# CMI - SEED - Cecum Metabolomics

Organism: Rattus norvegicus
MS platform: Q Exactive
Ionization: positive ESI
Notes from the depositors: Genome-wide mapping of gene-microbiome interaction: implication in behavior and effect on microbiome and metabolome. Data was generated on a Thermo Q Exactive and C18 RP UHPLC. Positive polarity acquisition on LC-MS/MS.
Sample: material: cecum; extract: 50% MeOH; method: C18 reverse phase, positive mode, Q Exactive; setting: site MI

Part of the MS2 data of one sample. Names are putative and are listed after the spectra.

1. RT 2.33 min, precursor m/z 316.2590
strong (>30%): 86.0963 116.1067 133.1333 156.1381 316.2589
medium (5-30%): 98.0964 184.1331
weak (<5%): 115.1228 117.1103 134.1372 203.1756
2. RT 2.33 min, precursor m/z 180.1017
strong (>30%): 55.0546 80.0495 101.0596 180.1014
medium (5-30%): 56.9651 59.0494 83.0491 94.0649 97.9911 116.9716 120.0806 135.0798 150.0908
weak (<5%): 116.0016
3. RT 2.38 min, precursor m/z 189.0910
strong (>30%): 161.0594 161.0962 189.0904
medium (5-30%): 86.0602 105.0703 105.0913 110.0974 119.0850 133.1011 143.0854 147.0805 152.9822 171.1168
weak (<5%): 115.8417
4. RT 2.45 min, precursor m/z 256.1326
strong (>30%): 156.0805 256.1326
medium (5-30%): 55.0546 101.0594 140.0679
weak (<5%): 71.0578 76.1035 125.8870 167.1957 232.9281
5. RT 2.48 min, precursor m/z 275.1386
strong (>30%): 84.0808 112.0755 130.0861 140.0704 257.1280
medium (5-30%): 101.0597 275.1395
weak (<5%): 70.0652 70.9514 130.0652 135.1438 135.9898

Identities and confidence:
1 (316.2590): C16H34N3O3+ fits the precursor and fragments; [M+H]+ of C16H33N3O3. Structure not assigned.
Fragment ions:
  316.2589: C16H34N3O3+ (precursor)
  184.1331: C10H18NO2+
  156.1381: C9H18NO+
  133.1333: C6H17N2O+
  116.1067: C6H14NO+
  98.0964: C6H12N+
  86.0963: C5H12N+
2 (180.1017): Ion formula C10H14NO2+; adduct and structure open.
Fragment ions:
  180.1014: C10H14NO2+ (precursor)
  150.0908: C9H12NO+ (CH2O lost)
  135.0798: C9H11O+ (CH3NO lost)
  120.0806: C8H10N+ (C2H4O2 lost)
  101.0596: C5H9O2+ (C5H5N lost)
  94.0649: C6H8N+ (C4H6O2 lost)
  83.0491: C5H7O+ (C5H7NO lost)
  80.0495: C5H6N+
  59.0494: C3H7O+
  55.0546: C4H7+
Structure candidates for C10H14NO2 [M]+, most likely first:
  0.29 carboxybutylpyridinium, O=C(O)CCCC[n+]1ccccc1
  0.71 not listed
3 (189.0910): Ion formula C12H13O2+; adduct and structure open.
Fragment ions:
  189.0904: C12H13O2+ (precursor)
  161.0962: C11H13O+ (CO lost)
  161.0594: C10H9O2+ (C2H4 lost)
  147.0805: C10H11O+ (C2H2O lost)
  143.0854: C11H11+ (CH2O2 lost)
  133.1011: C10H13+ (C2O2 lost)
  119.0850: C9H11+ (C3H2O2 lost)
  105.0703: C8H9+ (C4H4O2 lost)
4 (256.1326): Ion C16H18NO2+, likely [M]+ of C16H18NO2; structure open.
Fragment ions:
  256.1326: C16H18NO2+ (precursor)
  156.0805: C11H10N+
  101.0594: C5H9O2+
  55.0546: C4H7+
Structure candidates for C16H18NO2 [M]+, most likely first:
  0.18 O=C(O)CCCC[n+]1ccc(-c2ccccc2)cc1 (in silico)
  0.03 O=C(O)CCCC[n+]1cccc(-c2ccccc2)c1 (in silico)
  0.79 not listed
5 (275.1386): Ion C15H19N2O3+, likely [M+H]+ of C15H18N2O3; structure open.
Fragment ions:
  275.1395: C15H19N2O3+ (precursor)
  257.1280: C15H17N2O2+ (H2O lost)
  140.0704: C7H10NO2+
  130.0861: C6H12NO2+
  112.0755: C6H10NO+
  101.0597: C5H9O2+
  84.0808: C5H10N+
  70.0652: C4H8N+
Structure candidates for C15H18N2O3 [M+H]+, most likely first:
  0.10 O=C(O)CCCCNCC(=O)c1c[nH]c2ccccc12 (in silico)
  0.90 not listed
